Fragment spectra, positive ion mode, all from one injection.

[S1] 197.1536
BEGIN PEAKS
(79.0544,7) C6H7+ (loss of C6H14O2)
(81.0701,37) C6H9+ (loss of C6H12O2)
(83.0493,25) C5H7O+ (loss of C7H14O)
(83.0857,41) C6H11+ (loss of C6H10O2)
(85.0285,6) C4H5O2+ (loss of C8H16)
(95.0855,111) C7H11+ (loss of C5H10O2)
(97.1012,49) C7H13+ (loss of C5H8O2)
(109.0648,41) C7H9O+ (loss of C5H12O)
(109.1012,47) C8H13+ (loss of C4H8O2)
(113.0596,6) C6H9O2+ (loss of C6H12)
(123.0805,133) C8H11O+ (loss of C4H10O)
(126.0675,15)
(127.0754,88) C7H11O2+ (loss of C5H10)
(137.1324,7) C10H17+ (loss of C2H4O2)
(141.0910,44) C8H13O2+ (loss of C4H8)
(151.1482,51) C11H19+ (loss of CH2O2)
(179.1429,8) C12H19O+ (loss of H2O)
(197.1536,1000) precursor
END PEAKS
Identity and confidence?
Likely formula C12H20O2 ([M+H]+, ion C12H21O2+). Eluted at 9.7 min.
Ranked candidates for C12H20O2 [M+H]+: 3,4,5-Trimethyl-5-pentyl-5H-furan-2-one, CCCCCC1(C)OC(=O)C(C)=C1C: 0.09; 2-hexyl-2,5-dimethylfuran-3-one, CCCCCCC1(C)OC(C)=CC1=O: 0.04; 4-hexyl-5,5-dimethylfuran-2-one, CCCCCCC1=CC(=O)OC1(C)C: 0.03; none of these: 0.84

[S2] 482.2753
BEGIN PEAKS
(89.0598,262) C4H9O2+
(117.0911,150) C6H13O2+
(135.1016,1000) C6H15O3+
(217.1020,41) C17H13+
(235.1120,200) C17H15O+
(253.1225,55) C17H17O2+
(263.1069,330) C18H15O2+
(281.1175,236)
(313.1437,550)
(331.1545,56)
(375.1808,47)
END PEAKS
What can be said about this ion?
Likely formula C25H36O8 ([M+NH4]+, ion C25H40NO8+). Eluted at 9.7 min.

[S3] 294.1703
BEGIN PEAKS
(129.0699,248) C10H9+ (loss of C6H15NO4)
(143.0856,52) C11H11+ (loss of C5H13NO4)
(157.1013,125) C12H13+ (loss of C4H11NO4)
(167.0856,123) C13H11+ (loss of C3H13NO4)
(185.0961,1000) C13H13O+ (loss of C3H11NO3)
(217.1225,344) C14H17O2+ (loss of C2H7NO2)
(245.1173,242) C15H17O3+ (loss of CH7NO)
(263.1279,198) C15H19O4+ (loss of CH5N)
(277.1436,70) C16H21O4+ (loss of NH3)
END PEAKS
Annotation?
Ion formula C16H24NO4+; adduct and structure open. Eluted at 9.8 min.

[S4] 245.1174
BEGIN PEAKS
(129.0700,262) C10H9+ (loss of C5H8O3)
(141.0700,117) C11H9+ (loss of C4H8O3)
(143.0858,235) C11H11+ (loss of C4H6O3)
(149.0599,225) C9H9O2+ (loss of C6H8O)
(157.1015,311) C12H13+ (loss of C3H4O3)
(159.1173,54) C12H15+ (loss of C3H2O3)
(167.0858,296) C13H11+ (loss of C2H6O3)
(171.0807,101) C12H11O+ (loss of C3H6O2)
(171.1170,121) C13H15+ (loss of C2H2O3)
(185.0963,1000) C13H13O+ (loss of C2H4O2)
(185.1319,144)
(199.1113,57) C14H15O+ (loss of CH2O2)
(199.1483,114)
(213.0917,77) C14H13O2+ (loss of CH4O)
(213.1271,84)
(227.1081,78)
(227.1432,230)
(245.1174,633) precursor
END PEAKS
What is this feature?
Ion formula C15H17O3+; adduct and structure open. May be an in-source fragment of S3. Eluted at 9.8 min.

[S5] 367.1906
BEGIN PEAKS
(91.0542,101) C7H7+
(105.0700,141) C8H9+
(129.0699,219) C10H9+
(130.0733,96)
(131.0856,866) C10H11+
(143.0857,233) C11H11+
(145.1013,260) C11H13+
(155.0856,284) C12H11+
(159.0806,1000) C11H11O+
(171.0805,287) C12H11O+ (loss of C11H16O3)
(173.0963,194) C12H13O+ (loss of C11H14O3)
(185.0963,137) C13H13O+ (loss of C10H14O3)
(186.0996,91)
(218.1259,109)
(285.1641,344) C22H21+ (loss of CH6O4)
(303.1747,73) C22H23O+ (loss of CH2O2 + H2O)
(313.1589,333) C23H21O+ (loss of 3 H2O)
(331.1694,295) C23H23O2+ (loss of 2 H2O)
END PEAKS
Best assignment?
Likely formula C23H26O4 ([M+H]+, ion C23H27O4+). Eluted at 9.8 min.

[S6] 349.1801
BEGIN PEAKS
(91.0543,97) C7H7+
(105.0700,155) C8H9+
(129.0700,189) C10H9+
(131.0857,669) C10H11+
(143.0857,202) C11H11+
(145.1013,240) C11H13+
(155.0856,271) C12H11+ (loss of C11H14O3)
(157.1013,78) C12H13+ (loss of C11H12O3)
(159.0806,1000) C11H11O+ (loss of C12H14O2)
(171.0805,327) C12H11O+ (loss of C11H14O2)
(173.0963,139) C12H13O+ (loss of C11H12O2)
(185.0962,156) C13H13O+ (loss of C10H12O2)
(213.0911,61) C14H13O2+ (loss of C9H12O)
(225.1276,69) C16H17O+ (loss of C7H8O2)
(253.1226,56) C17H17O2+ (loss of C6H8O)
(285.1637,259) C22H21+ (loss of CH2O2 + H2O)
(313.1584,215) C23H21O+ (loss of 2 H2O)
(331.1682,223)
END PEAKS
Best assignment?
Ion formula C23H25O3+; adduct and structure open. Eluted at 9.8 min.

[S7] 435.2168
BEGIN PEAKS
(129.0700,46) C10H9+
(131.0856,42) C10H11+
(143.0857,129) C11H11+
(145.1013,160) C11H13+
(159.0807,53) C11H11O+
(171.0806,1000) C12H11O+
(173.0962,119) C12H13O+
(185.0962,56) C13H13O+
(209.0964,59) C15H13O+
(367.1693,68) C26H23O2+ (loss of CH8O3)
END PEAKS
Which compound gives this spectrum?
Ion formula C27H31O5+; adduct and structure open. Eluted at 9.8 min.

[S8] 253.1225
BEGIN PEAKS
(105.0335,52) C7H5O+ (loss of C10H12O)
(175.0754,874) C11H11O2+ (loss of C6H6)
(207.0805,111) C15H11O+ (loss of C2H6O)
(220.0884,46)
(235.1118,1000) C17H15O+ (loss of H2O)
(253.1223,664) precursor
END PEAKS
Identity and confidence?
Likely formula C17H16O2 ([M+H]+, ion C17H17O2+). Eluted at 9.9 min.

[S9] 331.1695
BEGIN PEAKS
(81.0702,334) C6H9+
(83.0494,278) C5H7O+
(93.0700,332) C7H9+
(95.0856,404) C7H11+
(101.0598,608) C5H9O2+
(105.0700,351) C8H9+
(107.0856,400) C8H11+
(111.0442,1000) C6H7O2+
(129.0548,660)
(133.1012,277) C10H13+ (loss of C13H10O2)
(135.1169,602) C10H15+ (loss of C13H8O2)
(147.0654,346)
(153.1276,812)
(155.0857,362) C12H11+ (loss of C11H12O2)
(171.0808,288) C12H11O+ (loss of C11H12O)
(271.1697,302)
(313.1803,268)
(313.2194,729)
END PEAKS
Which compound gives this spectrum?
Ion formula C23H23O2+; adduct and structure open. This ion alone may not settle the call. Eluted at 9.9 min.

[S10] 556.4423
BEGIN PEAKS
(85.1013,153) C6H13+
(87.0442,46) C4H7O2+
(89.0598,1000) C4H9O2+
(97.1013,42) C7H13+
(117.0911,63) C6H13O2+
(133.0860,540) C6H13O3+
(171.0804,62) C12H11O+
(177.1123,152) C8H17O4+
(257.2477,62) C16H33O2+
(539.4154,73) C28H59O9+ (loss of NH3)
END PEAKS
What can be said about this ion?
Ion formula C28H62NO9+; adduct and structure open. Class: Organooxygen compounds. Eluted at 9.9 min.

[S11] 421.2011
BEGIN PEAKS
(143.0856,268) C11H11+
(145.1012,72) C11H13+
(155.0856,58) C12H11+
(157.1013,114) C12H13+
(159.0806,55) C11H11O+
(171.0805,1000) C12H11O+
(183.0804,61) C13H11O+
(185.0961,111) C13H13O+
(195.0805,70) C14H11O+
(211.0754,103) C14H11O2+
(213.0910,142) C14H13O2+
(245.1173,159) C15H17O3+ (loss of C11H12O2)
(281.1326,78)
(283.1483,175) C22H19+ (loss of C4H10O5)
(307.1483,94) C24H19+ (loss of C2H10O5)
(325.1588,220) C24H21O+ (loss of C2H8O4)
(357.1851,299) C25H25O2+ (loss of CH2O2 + H2O)
(371.1639,93) C25H23O3+ (loss of CH6O2)
END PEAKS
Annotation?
Ion formula C26H29O5+; adduct and structure open. Eluted at 9.9 min.

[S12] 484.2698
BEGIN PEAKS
(93.0699,125) C7H9+
(95.0855,125) C7H11+
(105.0698,139) C8H9+
(107.0856,119) C8H11+
(109.1013,130) C8H13+
(133.1013,149) C10H13+
(143.0857,181) C11H11+
(145.1014,118) C11H13+
(157.1013,225) C12H13+
(170.1176,197) C9H16NO2+
(171.0805,1000) C12H11O+
(185.0963,258) C13H13O+
(213.0914,199) C14H13O2+
(245.1173,494) C15H17O3+
(325.1583,204)
(357.1847,310) C25H25O2+ (loss of C3H13NO4)
(403.1856,165)
(421.2011,206) C26H29O5+ (loss of C2H9NO)
END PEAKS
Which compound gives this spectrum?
Likely formula C28H34O6 ([M+NH4]+, ion C28H38NO6+). Eluted at 9.9 min.

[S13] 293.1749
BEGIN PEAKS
(117.0910,131) C6H13O2+ (loss of C11H12O2)
(131.0855,1000) C10H11+ (loss of C7H14O4)
(141.0698,74) C11H9+ (loss of C6H16O4)
(203.1066,645) C13H15O2+ (loss of C4H10O2)
END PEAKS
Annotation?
Likely formula C17H24O4 ([M+H]+, ion C17H25O4+). Eluted at 9.9 min.

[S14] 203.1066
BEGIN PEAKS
(79.0545,37) C6H7+ (loss of C7H8O2)
(81.0701,108) C6H9+ (loss of C7H6O2)
(83.0493,75) C5H7O+ (loss of C8H8O)
(121.1012,49) C9H13+ (loss of C4H2O2)
(129.0699,76) C10H9+ (loss of C3H6O2)
(131.0856,718) C10H11+ (loss of C3H4O2)
(141.0699,279) C11H9+ (loss of C2H6O2)
(147.0805,57) C10H11O+ (loss of C3H4O)
(161.0962,107) C11H13O+ (loss of C2H2O)
(185.1327,35)
(203.1068,1000) precursor
END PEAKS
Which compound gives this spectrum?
Ion formula C13H15O2+; adduct and structure open. Co-elutes with S13, which gives this ion as a fragment: possibly formed in the source. Eluted at 9.9 min.

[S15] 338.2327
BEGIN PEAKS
(85.1013,90) C6H13+
(87.0442,131) C4H7O2+
(88.0217,106)
(89.0598,1000)
(93.0701,98) C7H9+
(95.0856,109) C7H11+
(99.0441,115) C5H7O2+
(109.1013,105) C8H13+
(133.0859,102)
(133.1012,103) C10H13+
(145.1225,558) C8H17O2+ (loss of C11H15NO2)
(195.1231,120)
(203.1071,117)
(203.1280,97) C10H19O4+ (loss of C9H13N)
(275.2013,90) C18H27O2+ (loss of CH5NO2)
(303.1960,165) C19H27O3+ (loss of H2O + NH3)
(321.2067,131) C19H29O4+ (loss of NH3)
(321.2656,139)
END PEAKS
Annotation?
Likely formula C19H28O4 ([M+NH4]+, ion C19H32NO4+). Eluted at 10.0 min.

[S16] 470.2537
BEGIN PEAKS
(129.0698,99) C10H9+
(143.0856,255) C11H11+
(145.1012,128) C11H13+
(155.0855,92) C12H11+
(159.0805,88) C11H11O+
(171.0805,1000) C12H11O+
(171.1165,216) C13H15+
(185.0961,229) C13H13O+
(227.1067,274) C15H15O2+
(259.1329,489) C16H19O3+
(297.1638,283)
(321.1638,91) C25H21+ (loss of C2H15NO6)
(339.1744,259) C25H23O+ (loss of C2H13NO5)
(367.1692,88) C26H23O2+ (loss of CH13NO4)
(371.2007,446) C26H27O2+ (loss of CH9NO4)
(385.1798,105) C26H25O3+ (loss of CH11NO3)
(417.2060,204) C27H29O4+ (loss of 2 H2O + NH3)
(435.2164,115) C27H31O5+ (loss of H2O + NH3)
END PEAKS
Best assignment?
Likely formula C27H32O6 ([M+NH4]+, ion C27H36NO6+). Eluted at 10.0 min.

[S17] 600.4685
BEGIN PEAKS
(85.1014,156) C6H13+
(87.0442,64) C4H7O2+
(89.0598,1000) C4H9O2+
(97.1013,41) C7H13+
(101.0598,41) C5H9O2+
(117.0910,78) C6H13O2+
(133.0860,542) C6H13O3+
(177.1123,151) C8H17O4+
(257.2478,67) C16H33O2+
(583.4418,58) C30H63O10+ (loss of NH3)
END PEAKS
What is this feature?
Ion formula C30H66NO10+; adduct and structure open. Class: Organooxygen compounds. Eluted at 10.0 min.

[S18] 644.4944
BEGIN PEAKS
(85.1014,147) C6H13+
(87.0442,91) C4H7O2+
(89.0598,1000) C4H9O2+
(97.1013,43) C7H13+
(117.0911,146) C6H13O2+
(133.0860,511) C6H13O3+
(177.1124,150) C8H17O4+
(257.2478,66) C16H33O2+
END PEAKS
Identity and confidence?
Ion formula C32H70NO11+; adduct and structure open. Class: Organooxygen compounds. Eluted at 10.0 min.

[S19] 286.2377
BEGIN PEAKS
(81.0700,77) C6H9+
(83.0857,49) C6H11+
(95.0855,136) C7H11+ (loss of C9H21NO3)
(97.1012,41) C7H13+ (loss of C9H19NO3)
(107.0856,43) C8H11+ (loss of C8H21NO3)
(109.1012,103) C8H13+ (loss of C8H19NO3)
(121.1012,96) C9H13+ (loss of C7H19NO3)
(135.1168,102) C10H15+ (loss of C6H17NO3)
(138.1277,49) C9H16N+ (loss of C7H16O3)
(152.1434,60) C10H18N+ (loss of C6H14O3)
(191.1794,139) C14H23+ (loss of C2H9NO3)
(208.2061,181) C14H26N+ (loss of C2H6O3)
(209.1901,83) C14H25O+ (loss of C2H7NO2)
(236.2010,111) C15H26NO+ (loss of CH6O2)
(254.2115,1000) C15H28NO2+ (loss of CH4O)
END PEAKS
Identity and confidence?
Ion formula C16H32NO3+; adduct and structure open. Eluted at 10.0 min.

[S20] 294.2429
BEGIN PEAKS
(81.0701,566) C6H9+
(93.0700,582) C7H9+
(95.0856,625) C7H11+ (loss of C11H21NO2)
(99.0805,758) C6H11O+ (loss of C12H21NO)
(107.0856,405) C8H11+ (loss of C10H21NO2)
(109.1013,347) C8H13+ (loss of C10H19NO2)
(119.0857,389) C9H11+ (loss of C9H21NO2)
(121.1013,479) C9H13+ (loss of C9H19NO2)
(133.1013,448) C10H13+ (loss of C8H19NO2)
(135.1169,461) C10H15+ (loss of C8H17NO2)
(145.1013,343) C11H13+ (loss of C7H19NO2)
(151.1119,689) C10H15O+ (loss of C8H17NO)
(161.1326,733) C12H17+ (loss of C6H15NO2)
(179.1432,550) C12H19O+ (loss of C6H13NO)
(196.1697,533) C12H22NO+ (loss of C6H10O)
(259.2059,492) C18H27O+ (loss of H2O + NH3)
(277.2163,1000) C18H29O2+ (loss of NH3)
(294.2443,350) precursor
END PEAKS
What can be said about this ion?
Ion formula C18H32NO2+; adduct and structure open. Eluted at 10.1 min.

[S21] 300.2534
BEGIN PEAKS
(81.0701,109) C6H9+
(93.0700,66) C7H9+
(95.0856,85) C7H11+
(97.0649,63) C6H9O+
(97.1013,112) C7H13+
(109.1013,547) C8H13+ (loss of C9H21NO3)
(111.1169,113) C8H15+ (loss of C9H19NO3)
(121.1013,165) C9H13+ (loss of C8H21NO3)
(127.1118,971) C8H15O+ (loss of C9H19NO2)
(137.0963,46) C9H13O+ (loss of C8H21NO2)
(139.1118,498) C9H15O+ (loss of C8H19NO2)
(155.1068,249) C9H15O2+ (loss of C8H19NO)
(156.1385,1000) C9H18NO+ (loss of C8H16O2)
(172.1333,431) C9H18NO2+ (loss of C8H16O)
(173.1174,417) C9H17O3+ (loss of C8H17N)
(174.1490,115) C9H20NO2+ (loss of C8H14O)
(283.2270,252) C17H31O3+ (loss of NH3)
(300.2541,182) precursor
END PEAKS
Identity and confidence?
Ion formula C17H34NO3+; adduct and structure open. Eluted at 10.1 min.

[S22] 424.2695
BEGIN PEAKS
(89.0598,465)
(93.0700,195) C7H9+
(129.0699,289) C10H9+
(133.1012,210) C10H13+
(135.1017,342) C6H15O3+
(155.0856,201) C12H11+
(157.1014,361) C12H13+
(163.1331,313) C8H19O3+
(171.1169,520) C13H15+
(181.1012,570) C14H13+
(199.1119,1000) C14H15O+
(217.1227,495) C14H17O2+
(227.1070,551) C15H15O2+ (loss of C8H23NO4)
(245.1175,950)
(255.1383,246)
(263.1276,298) C15H19O4+ (loss of C8H19NO2)
(271.1329,376)
(289.1436,495)
END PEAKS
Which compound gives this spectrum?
Likely formula C23H34O6 ([M+NH4]+, ion C23H38NO6+). Eluted at 10.1 min.

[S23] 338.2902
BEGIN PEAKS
(85.1013,188) C6H13+
(89.0598,1000)
(107.0703,46) C4H11O3+
(133.0860,404)
(151.0966,62) C6H15O4+ (loss of C11H25NO)
(177.1122,100)
(195.1228,358) C8H19O5+ (loss of C9H21N)
(215.2007,57)
(321.2638,452) C17H37O5+ (loss of NH3)
END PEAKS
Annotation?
Likely formula C17H36O5 ([M+NH4]+, ion C17H40NO5+). Class: Organooxygen compounds. Eluted at 10.1 min.
Ranked candidates for C17H36O5 [M+NH4]+: 2-[2-[2-(2-nonoxyethoxy)ethoxy]ethoxy]ethanol, CCCCCCCCCOCCOCCOCCOCCO: 0.34; 2-[2-[2-[2-(7-methyloctoxy)ethoxy]ethoxy]ethoxy]ethanol, CC(C)CCCCCCOCCOCCOCCOCCO: 0.06; none of these: 0.60

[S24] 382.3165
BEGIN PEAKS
(85.1014,193) C6H13+
(89.0598,1000) C4H9O2+
(133.0860,541) C6H13O3+
(151.0966,41) C6H15O4+
(177.1123,96) C8H17O4+
(215.2008,75)
(239.1492,223) C10H23O6+ (loss of C9H21N)
(365.2903,321) C19H41O6+ (loss of NH3)
END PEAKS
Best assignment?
Likely formula C19H40O6 ([M+NH4]+, ion C19H44NO6+). Class: Organooxygen compounds. Eluted at 10.1 min.
Ranked candidates for C19H40O6 [M+NH4]+: 3,6,9,12,15-Pentaoxatetracosan-1-ol, CCCCCCCCCOCCOCCOCCOCCOCCO: 0.30; CC(C)CCCCCCOCCOCCOCCOCCOCCO: 0.05; CCCCCC(C)CCOCCOCCOCCOCCOCCO: 0.03; none of these: 0.62

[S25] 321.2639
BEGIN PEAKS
(85.1014,188) C6H13+
(89.0598,1000)
(95.0856,48) C7H11+
(107.0705,54) C4H11O3+
(131.0857,47) C10H11+ (loss of C7H26O5)
(133.0860,367)
(151.0967,61) C6H15O4+ (loss of C11H22O)
(177.1123,63)
(191.1431,57)
(195.1229,210) C8H19O5+ (loss of C9H18)
(219.1382,116)
(261.2328,222)
(289.2278,415)
END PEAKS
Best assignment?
Likely formula C17H36O5 ([M+H]+, ion C17H37O5+). Class: Organooxygen compounds. Eluted at 10.1 min.
Ranked candidates for C17H36O5 [M+H]+: 2-[2-[2-(2-nonoxyethoxy)ethoxy]ethoxy]ethanol, CCCCCCCCCOCCOCCOCCOCCO: 0.19; none of these: 0.81

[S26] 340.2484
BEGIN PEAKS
(89.0598,102)
(107.0703,131) C4H11O3+
(133.0648,66) C9H9O+
(161.0962,1000) C11H13O+ (loss of C8H21NO3)
(163.1329,389) C8H19O3+ (loss of C11H15NO)
END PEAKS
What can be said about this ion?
Ion formula C19H34NO4+; adduct and structure open. Eluted at 10.2 min.

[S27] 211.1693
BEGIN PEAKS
(81.0700,168) C6H9+ (loss of C7H14O2)
(83.0857,223) C6H11+ (loss of C7H12O2)
(85.1013,124) C6H13+ (loss of C7H10O2)
(95.0492,69) C6H7O+ (loss of C7H16O)
(95.0855,1000) C7H11+ (loss of C6H12O2)
(97.1012,242) C7H13+ (loss of C6H10O2)
(99.0804,61) C6H11O+ (loss of C7H12O)
(109.0649,111) C7H9O+ (loss of C6H14O)
(109.1012,724) C8H13+ (loss of C5H10O2)
(113.0597,70) C6H9O2+ (loss of C7H14)
(123.0804,597) C8H11O+ (loss of C5H12O)
(123.1168,306) C9H15+ (loss of C4H8O2)
(127.0753,136) C7H11O2+ (loss of C6H12)
(137.0961,135) C9H13O+ (loss of C4H10O)
(141.0910,263) C8H13O2+ (loss of C5H10)
(155.1066,65) C9H15O2+ (loss of C4H8)
(165.1638,341) C12H21+ (loss of CH2O2)
(211.1693,978) precursor
END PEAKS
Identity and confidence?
Likely formula C13H22O2 ([M+H]+, ion C13H23O2+). Eluted at 10.2 min.

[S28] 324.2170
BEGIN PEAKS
(89.0598,48)
(91.0542,49) C7H7+
(99.0441,102) C5H7O2+
(117.0910,449) C6H13O2+
(131.0856,504) C10H11+ (loss of C8H19NO4)
(135.1015,74) C6H15O3+ (loss of C12H15NO)
(143.0857,83) C11H11+ (loss of C7H19NO4)
(145.1012,1000) C11H13+ (loss of C7H17NO4)
(155.0856,130) C12H11+ (loss of C6H19NO4)
(173.0962,321) C12H13O+ (loss of C6H17NO3)
(217.1225,849)
(307.1909,45) C18H27O4+ (loss of NH3)
END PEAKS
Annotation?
Ion formula C18H30NO4+; adduct and structure open. Eluted at 10.2 min.

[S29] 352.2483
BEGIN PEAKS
(81.0702,222) C6H9+
(85.1013,577) C6H13+
(89.0598,1000)
(93.0699,168) C7H9+
(95.0856,264) C7H11+
(105.0700,137) C8H9+
(107.0857,168) C8H11+
(109.1014,205) C8H13+
(119.0855,144) C9H11+
(121.1014,165) C9H13+
(133.0861,586)
(133.1012,207) C10H13+
(145.1012,139) C11H13+
(177.1122,145)
(195.1228,828)
(307.2633,142)
(317.2113,245) C20H29O3+ (loss of H2O + NH3)
(335.2800,670)
END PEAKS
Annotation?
Likely formula C20H30O4 ([M+NH4]+, ion C20H34NO4+). Eluted at 10.2 min.

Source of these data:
Source given for the study: environmental samples
Instrument: Q Exactive
Preparation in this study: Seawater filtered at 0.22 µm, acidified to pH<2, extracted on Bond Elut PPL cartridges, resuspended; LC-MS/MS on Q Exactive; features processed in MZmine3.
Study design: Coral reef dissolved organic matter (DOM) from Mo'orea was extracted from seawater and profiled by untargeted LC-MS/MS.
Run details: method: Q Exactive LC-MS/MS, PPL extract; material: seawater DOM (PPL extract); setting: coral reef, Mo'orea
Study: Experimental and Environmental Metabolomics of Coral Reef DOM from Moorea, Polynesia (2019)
